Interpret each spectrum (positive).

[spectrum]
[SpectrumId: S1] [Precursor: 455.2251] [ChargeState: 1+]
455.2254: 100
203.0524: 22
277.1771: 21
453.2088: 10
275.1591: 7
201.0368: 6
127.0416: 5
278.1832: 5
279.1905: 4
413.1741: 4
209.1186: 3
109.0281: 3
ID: Fragment formulas: 279.1905 C15H28NaO3+, 277.1771 C15H26NaO3+, 203.0524 C6H12NaO6+, 201.0368 C6H10NaO6+, 109.0281 C6H5O2+. Ion C21H36NaO9+, likely [M+Na]+ of C21H36O9; structure open. (p = 0.91). Retention time: 3.8 min.

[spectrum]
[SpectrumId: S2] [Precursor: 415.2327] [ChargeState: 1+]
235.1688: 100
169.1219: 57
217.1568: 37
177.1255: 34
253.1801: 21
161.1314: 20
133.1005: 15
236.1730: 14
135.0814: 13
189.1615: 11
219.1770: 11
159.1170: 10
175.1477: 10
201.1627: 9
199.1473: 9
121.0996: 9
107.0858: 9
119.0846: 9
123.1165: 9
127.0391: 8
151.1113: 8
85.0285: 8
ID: Assigned ions: 253.1801 C15H25O3+, 235.1688 C15H23O2+, 217.1568 C15H21O+, 169.1219 C10H17O2+, 161.1314 C12H17+, 133.1005 C10H13+. Ion C21H35O8+, likely [M+H]+ of C21H34O8; structure open. (p = 0.83). Retention time: 3.8 min.

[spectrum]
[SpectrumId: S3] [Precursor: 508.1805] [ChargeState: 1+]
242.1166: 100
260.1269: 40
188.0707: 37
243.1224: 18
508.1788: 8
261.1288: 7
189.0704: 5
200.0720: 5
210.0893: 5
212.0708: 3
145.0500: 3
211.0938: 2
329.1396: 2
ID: Fragments: 260.1269 C15H18NO3+, 242.1166 C15H16NO2+. Ion formula C24H30NO11+; adduct and structure open. (p = 0.98). Retention time: 3.9 min.

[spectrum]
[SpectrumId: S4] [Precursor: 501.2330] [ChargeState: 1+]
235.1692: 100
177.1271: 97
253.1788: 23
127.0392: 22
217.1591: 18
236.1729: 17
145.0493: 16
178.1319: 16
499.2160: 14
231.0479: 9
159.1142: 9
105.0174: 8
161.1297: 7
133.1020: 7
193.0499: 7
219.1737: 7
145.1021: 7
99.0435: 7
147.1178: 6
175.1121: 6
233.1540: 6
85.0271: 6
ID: Main product ions: 253.1788 C15H25O3+, 235.1692 C15H23O2+, 177.1271 C12H17O+. Ion C24H37O11+, likely [M+H]+ of C24H36O11; structure open. (p = 0.92). Retention time: 3.9 min.

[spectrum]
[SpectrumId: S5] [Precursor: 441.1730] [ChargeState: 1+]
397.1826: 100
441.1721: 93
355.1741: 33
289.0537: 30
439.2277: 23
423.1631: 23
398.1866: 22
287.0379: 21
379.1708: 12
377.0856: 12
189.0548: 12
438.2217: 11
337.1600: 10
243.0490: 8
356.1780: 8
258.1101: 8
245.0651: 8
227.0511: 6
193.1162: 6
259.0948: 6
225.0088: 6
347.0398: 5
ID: Fragment formulas: 423.1631 C19H28NaO9+, 397.1826 C18H30NaO8+, 379.1708 C18H28NaO7+, 355.1741 C18H27O7+. Ion formula C19H30NaO10+; adduct and structure open. May be an in-source fragment. (p = 0.99). Retention time: 3.9 min.

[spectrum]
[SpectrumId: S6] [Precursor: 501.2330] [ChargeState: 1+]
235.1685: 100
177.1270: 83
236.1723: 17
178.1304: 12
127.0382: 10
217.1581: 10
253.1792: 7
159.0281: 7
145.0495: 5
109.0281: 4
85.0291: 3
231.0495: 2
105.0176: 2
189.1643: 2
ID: Fragments: 235.1685 C15H23O2+, 217.1581 C15H21O+, 177.1270 C12H17O+, 127.0382 C6H7O3+. Ion formula C24H37O11+; adduct and structure open. (p = 0.97). Retention time: 4.0 min.

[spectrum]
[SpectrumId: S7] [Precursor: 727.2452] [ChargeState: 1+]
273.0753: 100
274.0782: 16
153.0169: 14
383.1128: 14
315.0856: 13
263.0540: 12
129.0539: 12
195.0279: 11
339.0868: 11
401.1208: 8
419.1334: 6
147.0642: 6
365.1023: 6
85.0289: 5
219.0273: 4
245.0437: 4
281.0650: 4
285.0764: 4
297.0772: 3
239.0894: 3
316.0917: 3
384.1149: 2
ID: Main product ions: 383.1128 C21H19O7+, 273.0753 C15H13O5+, 153.0169 C7H5O4+. Ion C33H43O18+, likely [M+H]+ of C33H42O18; structure open. (p = 0.99). Retention time: 4.0 min.
Candidates for C33H42O18 [M+H]+, with the chance of each: Naringin 6''-rhamnoside, CC1OC(OCC2OC(Oc3cc(O)c4c(c3)OC(c3ccc(O)cc3)CC4=O)C(OC3OC(C)C(O)C(O)C3O)C(O)C2O)C(O)C(O)C1O 0.16; CC1OC(OC2C(OC3C(Oc4cc(O)c5c(c4)OC(c4ccc(O)cc4)CC5=O)OC(CO)C(O)C3O)OC(C)C(O)C2O)C(O)C(O)C1O (in silico) 0.04; other 0.80

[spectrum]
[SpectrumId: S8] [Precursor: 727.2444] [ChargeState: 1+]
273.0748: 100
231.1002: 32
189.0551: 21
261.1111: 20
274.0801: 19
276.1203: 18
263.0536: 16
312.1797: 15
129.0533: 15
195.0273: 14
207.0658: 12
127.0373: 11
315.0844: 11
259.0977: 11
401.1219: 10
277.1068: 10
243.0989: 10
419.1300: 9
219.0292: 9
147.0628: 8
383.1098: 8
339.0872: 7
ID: Fragment formulas: 273.0748 C15H13O5+, 263.0536 C13H11O6+, 261.1111 C15H17O4+, 231.1002 C14H15O3+, 189.0551 C11H9O3+, 129.0533 C6H9O3+. Ion C33H43O18+, likely [M+H]+ of C33H42O18; structure open. (p = 0.91). Retention time: 4.0 min.

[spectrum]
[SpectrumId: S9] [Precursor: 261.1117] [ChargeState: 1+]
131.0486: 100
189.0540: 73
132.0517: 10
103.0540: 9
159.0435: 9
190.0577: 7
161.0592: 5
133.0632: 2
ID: Fragments: 189.0540 C11H9O3+, 161.0592 C10H9O2+, 159.0435 C10H7O2+, 131.0486 C9H7O+, 103.0540 C8H7+. Ion formula C15H17O4+; adduct and structure open. Class: Coumarins and derivatives. (p = 1.00). Retention time: 4.1 min.

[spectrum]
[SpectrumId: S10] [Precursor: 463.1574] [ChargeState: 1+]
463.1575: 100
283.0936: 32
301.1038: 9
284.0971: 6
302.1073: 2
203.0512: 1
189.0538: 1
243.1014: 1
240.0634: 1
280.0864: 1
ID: Assigned ions: 301.1038 C15H18NaO5+, 283.0936 C15H16NaO4+. Level 3: related to the [M+Na]+ ion of Harpagide, CC1(O)CC(O)C2(O)C=COC(OC3OC(CO)C(O)C(O)C3O)C12, with +C6H4 (+76.0313 Da). (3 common, 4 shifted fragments) That gives C21H28O10 ([M+Na]+). The scaffold is a hypothesis. Retention time: 4.1 min.

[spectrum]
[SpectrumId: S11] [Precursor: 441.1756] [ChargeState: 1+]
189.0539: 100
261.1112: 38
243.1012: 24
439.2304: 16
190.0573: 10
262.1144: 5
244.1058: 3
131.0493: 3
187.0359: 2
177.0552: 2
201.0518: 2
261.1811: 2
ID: Ion C21H29O10+, likely [M+H]+ of C21H28O10; structure open. (p = 0.99). Retention time: 4.1 min.
Candidates for C21H28O10 [M+H]+, with the chance of each: COc1ccc2ccc(=O)oc2c1CC(O)C(C)(C)OC1OC(CO)C(O)C(O)C1O 0.33; other 0.67

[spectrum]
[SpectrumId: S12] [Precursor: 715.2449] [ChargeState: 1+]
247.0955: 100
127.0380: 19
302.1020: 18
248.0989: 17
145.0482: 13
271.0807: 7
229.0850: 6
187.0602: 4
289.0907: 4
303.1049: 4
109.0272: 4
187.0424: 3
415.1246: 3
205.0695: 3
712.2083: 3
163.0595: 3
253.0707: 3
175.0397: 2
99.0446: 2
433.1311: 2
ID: Peaks explained: 247.0955 C14H15O4+, 127.0380 C6H7O3+. Ion C32H43O18+, likely [M+H]+ of C32H42O18; structure open. (p = 0.94). Retention time: 4.1 min.

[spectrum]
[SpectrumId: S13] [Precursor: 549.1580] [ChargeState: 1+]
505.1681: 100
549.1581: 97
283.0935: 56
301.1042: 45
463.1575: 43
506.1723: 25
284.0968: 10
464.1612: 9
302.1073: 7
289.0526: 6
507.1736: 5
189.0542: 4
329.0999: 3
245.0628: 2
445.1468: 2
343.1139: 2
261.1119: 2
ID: Peaks explained: 505.1681 C23H30NaO11+, 283.0935 C15H16NaO4+. Ion C24H30NaO13+, likely [M+Na]+ of C24H30O13; structure open. (p = 0.99). Retention time: 4.2 min.

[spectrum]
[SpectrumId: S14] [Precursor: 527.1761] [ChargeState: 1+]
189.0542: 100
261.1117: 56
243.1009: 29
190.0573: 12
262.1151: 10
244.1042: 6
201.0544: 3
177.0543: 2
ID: Fragment formulas: 261.1117 C15H17O4+, 243.1009 C15H15O3+, 189.0542 C11H9O3+. Ion formula C24H31O13+; adduct and structure open. (p = 0.99). Retention time: 4.2 min.

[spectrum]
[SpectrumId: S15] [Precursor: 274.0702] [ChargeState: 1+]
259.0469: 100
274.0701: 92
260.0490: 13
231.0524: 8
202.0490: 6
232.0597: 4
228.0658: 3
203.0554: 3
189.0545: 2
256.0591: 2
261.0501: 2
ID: Ion C14H12NO5+, likely [M+H]+ of C14H11NO5; structure open. (p = 0.98). Retention time: 4.3 min.

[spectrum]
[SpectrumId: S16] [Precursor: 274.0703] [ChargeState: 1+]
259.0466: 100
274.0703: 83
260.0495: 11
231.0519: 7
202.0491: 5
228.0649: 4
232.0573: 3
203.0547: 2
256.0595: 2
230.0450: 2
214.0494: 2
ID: Ion C14H12NO5+, likely [M+H]+ of C14H11NO5; structure open. (p = 0.98). Retention time: 4.3 min.

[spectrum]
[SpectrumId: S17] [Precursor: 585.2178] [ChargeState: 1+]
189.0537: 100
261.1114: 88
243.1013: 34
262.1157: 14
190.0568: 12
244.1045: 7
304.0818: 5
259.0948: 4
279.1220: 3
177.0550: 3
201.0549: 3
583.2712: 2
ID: Assigned ions: 261.1114 C15H17O4+, 189.0537 C11H9O3+. Ion formula C27H37O14+; adduct and structure open. (p = 1.00). Retention time: 4.3 min.

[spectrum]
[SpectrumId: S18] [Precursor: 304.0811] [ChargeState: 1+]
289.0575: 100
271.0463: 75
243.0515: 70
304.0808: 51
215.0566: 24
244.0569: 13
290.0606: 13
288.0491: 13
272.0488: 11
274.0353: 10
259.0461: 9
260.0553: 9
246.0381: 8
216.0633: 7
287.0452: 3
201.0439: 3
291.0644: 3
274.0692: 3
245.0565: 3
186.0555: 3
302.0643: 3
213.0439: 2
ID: Main product ions: 288.0491 C14H10NO6+, 274.0353 C13H8NO6+, 260.0553 C13H10NO5+. Ion formula C15H14NO6+; adduct and structure open. (p = 1.00). Retention time: 4.3 min.

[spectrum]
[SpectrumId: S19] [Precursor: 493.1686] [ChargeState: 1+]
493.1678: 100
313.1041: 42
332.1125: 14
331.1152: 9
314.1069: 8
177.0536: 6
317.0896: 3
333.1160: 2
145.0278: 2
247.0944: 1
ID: Assigned ions: 313.1041 C16H18NaO5+, 177.0536 C10H9O3+, 145.0278 C9H5O2+. Ion C22H30NaO11+, likely [M+Na]+ of C22H30O11; structure open. (p = 0.95). Retention time: 4.3 min.

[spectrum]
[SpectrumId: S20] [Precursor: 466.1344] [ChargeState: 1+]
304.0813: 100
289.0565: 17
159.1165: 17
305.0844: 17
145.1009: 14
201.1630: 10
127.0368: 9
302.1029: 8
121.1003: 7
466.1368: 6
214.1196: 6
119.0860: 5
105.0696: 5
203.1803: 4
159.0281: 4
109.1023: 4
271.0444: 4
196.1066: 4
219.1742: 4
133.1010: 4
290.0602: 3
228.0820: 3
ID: Assigned ions: 304.0813 C15H14NO6+, 159.1165 C12H15+. Ion C21H24NO11+, likely [M+H]+ of C21H23NO11; structure open. (p = 0.97). Retention time: 4.4 min.

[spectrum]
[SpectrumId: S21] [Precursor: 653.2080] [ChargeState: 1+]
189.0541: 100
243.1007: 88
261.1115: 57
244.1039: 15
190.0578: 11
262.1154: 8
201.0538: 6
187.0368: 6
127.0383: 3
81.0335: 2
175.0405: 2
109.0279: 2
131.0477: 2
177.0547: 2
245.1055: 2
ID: Main product ions: 243.1007 C15H15O3+, 189.0541 C11H9O3+. Ion formula C30H37O16+; adduct and structure open. (p = 0.93). Retention time: 4.4 min.

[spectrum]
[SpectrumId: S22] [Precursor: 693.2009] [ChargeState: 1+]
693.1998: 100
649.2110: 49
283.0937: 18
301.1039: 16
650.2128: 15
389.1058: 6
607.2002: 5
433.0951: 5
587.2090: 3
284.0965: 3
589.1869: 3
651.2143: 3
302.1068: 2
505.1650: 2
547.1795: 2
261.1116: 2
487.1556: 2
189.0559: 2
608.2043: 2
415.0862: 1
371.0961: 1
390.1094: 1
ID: Assigned ions: 649.2110 C29H38NaO15+, 587.2090 C28H36NaO12+, 301.1039 C15H18NaO5+, 283.0937 C15H16NaO4+. Ion C30H38NaO17+, likely [M+Na]+ of C30H38O17; structure open. (p = 0.98). Retention time: 4.4 min.

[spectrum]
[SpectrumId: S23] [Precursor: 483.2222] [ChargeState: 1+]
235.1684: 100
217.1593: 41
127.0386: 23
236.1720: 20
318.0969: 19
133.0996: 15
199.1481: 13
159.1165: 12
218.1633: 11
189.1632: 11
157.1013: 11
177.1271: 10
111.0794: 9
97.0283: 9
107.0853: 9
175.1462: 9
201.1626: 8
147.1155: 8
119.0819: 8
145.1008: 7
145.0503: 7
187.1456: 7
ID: Fragments: 235.1684 C15H23O2+, 217.1593 C15H21O+. Ion C24H35O10+, likely [M+H]+ of C24H34O10; structure open. (p = 0.93). Retention time: 4.4 min.

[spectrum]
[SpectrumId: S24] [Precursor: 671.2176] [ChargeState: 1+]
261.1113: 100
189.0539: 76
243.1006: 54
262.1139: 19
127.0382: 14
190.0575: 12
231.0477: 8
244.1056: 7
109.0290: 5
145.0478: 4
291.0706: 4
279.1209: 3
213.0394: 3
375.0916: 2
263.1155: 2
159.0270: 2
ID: Fragments: 261.1113 C15H17O4+, 243.1006 C15H15O3+, 189.0539 C11H9O3+, 127.0382 C6H7O3+. Ion formula C30H39O17+; adduct and structure open. (p = 0.99). Retention time: 4.4 min.

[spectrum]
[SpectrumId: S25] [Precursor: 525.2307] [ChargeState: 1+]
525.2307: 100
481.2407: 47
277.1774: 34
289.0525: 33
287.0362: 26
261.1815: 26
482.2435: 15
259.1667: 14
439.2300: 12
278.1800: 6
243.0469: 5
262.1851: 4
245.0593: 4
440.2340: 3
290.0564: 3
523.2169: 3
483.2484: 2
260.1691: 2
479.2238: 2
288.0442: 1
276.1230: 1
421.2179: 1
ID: Fragments: 481.2407 C23H38NaO9+, 289.0525 C9H14NaO9+, 287.0362 C9H12NaO9+, 261.1815 C15H26NaO2+. Ion C24H38NaO11+, likely [M+Na]+ of C24H38O11; structure open. (p = 0.95). Retention time: 4.5 min.

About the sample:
Source given for the study: food metagenome
Acquired on: maXis
Food category: food_source_plant
Method: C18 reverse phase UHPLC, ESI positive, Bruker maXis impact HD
Setting: solid material, frozen
Material: Grapefruit_peel
Extract: ethanol-water (19:1)
Data set: GFOP - Food - Beverage - Data set 1
